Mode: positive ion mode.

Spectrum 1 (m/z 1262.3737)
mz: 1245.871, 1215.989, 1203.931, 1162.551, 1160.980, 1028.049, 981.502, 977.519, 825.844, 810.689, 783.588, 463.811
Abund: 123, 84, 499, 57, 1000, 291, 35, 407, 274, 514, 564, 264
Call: Unknown. It comes off at 1344 s.

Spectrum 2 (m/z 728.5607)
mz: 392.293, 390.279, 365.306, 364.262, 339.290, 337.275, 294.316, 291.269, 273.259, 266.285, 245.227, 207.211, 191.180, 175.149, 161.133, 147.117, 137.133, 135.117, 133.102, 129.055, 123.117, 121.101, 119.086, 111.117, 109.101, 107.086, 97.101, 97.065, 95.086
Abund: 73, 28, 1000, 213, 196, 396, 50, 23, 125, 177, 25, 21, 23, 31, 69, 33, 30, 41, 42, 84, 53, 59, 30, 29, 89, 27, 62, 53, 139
ion: C20H43NO4P+, -, C23H41O3+, C18H39NO4P+, C21H39O3+, C21H37O3+, C20H40N+, -, C20H33+, C18H36N+, -, -, -, -, C12H17+, -, -, C10H15+, C10H13+, C6H9O3+, C9H15+, C9H13+, -, -, C8H13+, -, C7H13+, C6H9O+, C7H11+
Call: Ion C41H79NO7P+, likely [M+H]+ of C41H78NO7P; structure open. Likely class: Glycerophospholipids. Confidence 1.00. It comes off at 1345 s.

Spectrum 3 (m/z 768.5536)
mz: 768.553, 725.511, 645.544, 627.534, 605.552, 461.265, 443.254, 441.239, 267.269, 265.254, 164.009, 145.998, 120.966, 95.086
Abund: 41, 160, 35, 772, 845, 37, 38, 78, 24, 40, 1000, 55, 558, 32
ion: precursor, C39H75NaO8P+, -, C39H72NaO4+, C39H73O4+, -, -, C21H39NaO6P+, -, C18H33O+, C2H8NNaO4P+, C2H6NNaO3P+, -, -
Call: Lipid PE 36:1 (C41H80NO8P, [M+Na]+); chains and positions are not fixed. Confidence 0.97. It comes off at 1348 s.

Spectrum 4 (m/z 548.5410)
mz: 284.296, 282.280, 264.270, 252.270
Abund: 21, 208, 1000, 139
ion: -, C18H36NO+, C18H34N+, C17H34N+
Call: ceramide; Cer 18:1;O2/18:0; C36H71NO3; [M+H-H2O]+. Double-bond positions are not determined. It comes off at 1353 s.

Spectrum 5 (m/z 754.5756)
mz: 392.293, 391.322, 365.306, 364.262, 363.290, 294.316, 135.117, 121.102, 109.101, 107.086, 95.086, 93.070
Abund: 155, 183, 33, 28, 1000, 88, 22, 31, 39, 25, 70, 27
ion: C20H43NO4P+, C25H43O3+, -, -, C23H39O3+, C20H40N+, -, -, -, -, C7H11+, -
Call: Composition C43H81NO7P+; not identified further. Likely class: Glycerophospholipids. Confidence 1.00. It comes off at 1354 s.

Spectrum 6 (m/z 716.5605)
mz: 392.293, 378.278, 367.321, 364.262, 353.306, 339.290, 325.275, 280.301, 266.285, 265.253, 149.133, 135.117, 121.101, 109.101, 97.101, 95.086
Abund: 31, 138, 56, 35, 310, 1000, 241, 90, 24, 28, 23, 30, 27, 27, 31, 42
ion: -, C19H41NO4P+, C23H43O3+, -, C22H41O3+, C21H39O3+, C20H37O3+, C19H38N+, -, -, -, -, -, -, -, C7H11+
Call: Ion C40H79NO7P+, likely [M+H]+ of C40H78NO7P; structure open. Likely class: Glycerophospholipids. Confidence 1.00. It comes off at 1355 s.

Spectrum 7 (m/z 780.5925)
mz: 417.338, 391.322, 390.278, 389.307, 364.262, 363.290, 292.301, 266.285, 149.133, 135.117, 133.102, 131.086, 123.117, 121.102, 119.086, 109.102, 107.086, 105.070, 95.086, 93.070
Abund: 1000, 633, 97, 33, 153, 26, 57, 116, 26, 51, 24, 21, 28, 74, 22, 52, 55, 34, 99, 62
ion: C27H45O3+, C25H43O3+, C20H41NO4P+, -, C18H39NO4P+, -, C20H38N+, C18H36N+, -, C10H15+, -, -, -, C9H13+, -, C8H13+, C8H11+, -, C7H11+, C7H9+
Call: Composition C45H83NO7P+; not identified further. Likely class: Glycerophospholipids. Confidence 0.98. It comes off at 1361 s.

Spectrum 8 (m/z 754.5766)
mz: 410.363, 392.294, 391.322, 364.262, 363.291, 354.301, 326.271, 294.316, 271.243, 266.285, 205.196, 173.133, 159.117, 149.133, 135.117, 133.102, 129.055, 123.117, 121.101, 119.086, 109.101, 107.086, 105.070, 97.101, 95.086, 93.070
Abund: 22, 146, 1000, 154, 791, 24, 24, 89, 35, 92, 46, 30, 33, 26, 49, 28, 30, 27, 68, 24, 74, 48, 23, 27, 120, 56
ion: -, C20H43NO4P+, C25H43O3+, C18H39NO4P+, C23H39O3+, -, -, C20H40N+, -, C18H36N+, C15H25+, -, -, -, C10H15+, -, -, -, C9H13+, -, C8H13+, C8H11+, -, -, C7H11+, C7H9+
Call: Composition C43H81NO7P+; not identified further. Likely class: Glycerophospholipids. Confidence 1.00. It comes off at 1363 s.

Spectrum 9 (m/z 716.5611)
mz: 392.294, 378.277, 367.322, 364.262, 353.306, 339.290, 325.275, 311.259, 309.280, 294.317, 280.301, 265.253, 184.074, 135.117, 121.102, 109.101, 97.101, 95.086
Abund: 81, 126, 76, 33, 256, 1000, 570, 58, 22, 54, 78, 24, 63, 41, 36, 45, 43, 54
ion: C20H43NO4P+, C19H41NO4P+, C23H43O3+, -, C22H41O3+, C21H39O3+, C20H37O3+, C19H35O3+, -, C20H40N+, C19H38N+, -, C5H15NO4P+, C10H15+, -, C8H13+, C7H13+, C7H11+
Call: Ion C40H79NO7P+, likely [M+H]+ of C40H78NO7P; structure open. Likely class: Glycerophospholipids. Confidence 0.97. It comes off at 1364 s.

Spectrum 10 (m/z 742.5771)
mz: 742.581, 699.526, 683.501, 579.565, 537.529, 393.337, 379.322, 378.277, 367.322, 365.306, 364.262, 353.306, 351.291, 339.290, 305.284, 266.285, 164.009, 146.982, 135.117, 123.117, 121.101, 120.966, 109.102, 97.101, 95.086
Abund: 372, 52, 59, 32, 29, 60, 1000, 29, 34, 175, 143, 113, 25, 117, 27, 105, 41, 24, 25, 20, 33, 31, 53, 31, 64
ion: precursor, -, C39H72O7P+, -, -, C25H45O3+, C24H43O3+, -, -, C23H41O3+, C18H39NO4P+, C22H41O3+, -, C21H39O3+, -, C18H36N+, -, -, -, -, -, -, C8H13+, -, C7H11+
Call: Ion C42H81NO7P+, likely [M+H]+ of C42H80NO7P; structure open. Likely class: Glycerophospholipids. Confidence 0.96. It comes off at 1366 s.

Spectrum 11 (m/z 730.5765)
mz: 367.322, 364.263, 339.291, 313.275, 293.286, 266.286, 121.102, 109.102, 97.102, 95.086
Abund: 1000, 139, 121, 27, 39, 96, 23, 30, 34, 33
ion: C23H43O3+, C18H39NO4P+, C21H39O3+, -, -, C18H36N+, -, -, -, -
Call: Composition C41H81NO7P+; not identified further. Likely class: Glycerophospholipids. Confidence 0.99. It comes off at 1382 s.

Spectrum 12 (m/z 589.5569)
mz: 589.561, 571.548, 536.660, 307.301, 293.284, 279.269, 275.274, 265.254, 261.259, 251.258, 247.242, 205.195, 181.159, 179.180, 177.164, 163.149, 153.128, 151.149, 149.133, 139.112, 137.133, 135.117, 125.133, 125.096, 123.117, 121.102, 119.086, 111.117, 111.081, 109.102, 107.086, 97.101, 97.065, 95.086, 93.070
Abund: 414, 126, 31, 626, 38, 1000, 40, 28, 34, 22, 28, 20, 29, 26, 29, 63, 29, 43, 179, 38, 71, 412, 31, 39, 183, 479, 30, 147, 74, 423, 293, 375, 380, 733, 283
ion: precursor, C39H71O2+, -, C21H39O+, -, C19H35O+, C20H35+, -, -, -, -, -, -, -, -, C12H19+, -, C11H19+, C11H17+, -, C10H17+, C10H15+, -, -, C9H15+, C9H13+, -, C8H15+, C7H11O+, C8H13+, C8H11+, C7H13+, C6H9O+, C7H11+, C7H9+
Call: Composition C39H73O3+; not identified further. Confidence 0.99. It comes off at 1388 s.

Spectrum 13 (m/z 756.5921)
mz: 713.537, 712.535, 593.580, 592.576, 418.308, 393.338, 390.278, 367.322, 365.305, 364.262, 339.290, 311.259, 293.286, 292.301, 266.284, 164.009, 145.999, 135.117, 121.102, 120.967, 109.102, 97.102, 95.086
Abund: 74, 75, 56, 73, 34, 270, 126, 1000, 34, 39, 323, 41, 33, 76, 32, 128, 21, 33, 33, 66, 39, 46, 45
ion: -, -, -, -, -, C25H45O3+, C20H41NO4P+, C23H43O3+, -, -, C21H39O3+, C19H35O3+, -, C20H38N+, -, -, -, -, -, -, -, C7H13+, C7H11+
Call: Composition C43H83NO7P+; not identified further. Likely class: Glycerophospholipids. Confidence 0.98. It comes off at 1395 s.

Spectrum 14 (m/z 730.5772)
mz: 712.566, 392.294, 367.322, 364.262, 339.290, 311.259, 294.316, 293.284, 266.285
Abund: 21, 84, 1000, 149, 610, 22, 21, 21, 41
ion: -, C20H43NO4P+, C23H43O3+, C18H39NO4P+, C21H39O3+, -, -, -, C18H36N+
Call: Composition C41H81NO7P+; not identified further. Likely class: Glycerophospholipids. Confidence 0.99. It comes off at 1400 s.

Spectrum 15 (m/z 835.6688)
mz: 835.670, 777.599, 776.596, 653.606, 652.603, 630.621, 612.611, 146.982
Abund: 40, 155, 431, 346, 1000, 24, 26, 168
ion: precursor, -, C44H84NNaO6P+, -, -, -, -, C2H5NaO4P+
Call: Ion C47H93N2NaO6P+, likely [M+Na]+ of C47H93N2O6P; structure open. Likely class: Sphingolipids. Confidence 0.95. It comes off at 1401 s.

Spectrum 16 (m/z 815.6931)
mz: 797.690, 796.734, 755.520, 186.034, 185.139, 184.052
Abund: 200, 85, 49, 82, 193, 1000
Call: Not annotated. It comes off at 1402 s.

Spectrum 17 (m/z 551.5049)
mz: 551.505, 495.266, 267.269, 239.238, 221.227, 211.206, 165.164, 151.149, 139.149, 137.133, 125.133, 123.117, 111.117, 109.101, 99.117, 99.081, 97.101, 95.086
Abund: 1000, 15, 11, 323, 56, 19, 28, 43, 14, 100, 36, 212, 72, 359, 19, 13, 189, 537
ion: precursor, -, -, C16H31O+, C16H29+, -, C12H21+, C11H19+, -, C10H17+, C9H17+, C9H15+, C8H15+, C8H13+, -, -, C7H13+, C7H11+
Call: Composition C35H67O4+; not identified further. Likely class: Glycerolipids. Confidence 1.00. It comes off at 1402 s.

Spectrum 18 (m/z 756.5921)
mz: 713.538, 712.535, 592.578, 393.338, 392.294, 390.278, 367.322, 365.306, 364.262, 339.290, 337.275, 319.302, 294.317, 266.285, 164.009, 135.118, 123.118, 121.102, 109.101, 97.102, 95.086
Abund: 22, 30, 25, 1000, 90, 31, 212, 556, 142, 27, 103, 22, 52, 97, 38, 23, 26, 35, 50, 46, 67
ion: -, -, -, C25H45O3+, C20H43NO4P+, -, C23H43O3+, C23H41O3+, C18H39NO4P+, -, C21H37O3+, -, C20H40N+, C18H36N+, -, -, -, -, C8H13+, C7H13+, C7H11+
Call: Composition C43H83NO7P+; not identified further. Likely class: Glycerophospholipids. Confidence 1.00. It comes off at 1404 s.

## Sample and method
Source: Homo sapiens
Instrument: LTQ Orbitrap Velos
Treatment: GFP plasmid
Material: cells
Strain: HEK293T
Time: 48 h
Study: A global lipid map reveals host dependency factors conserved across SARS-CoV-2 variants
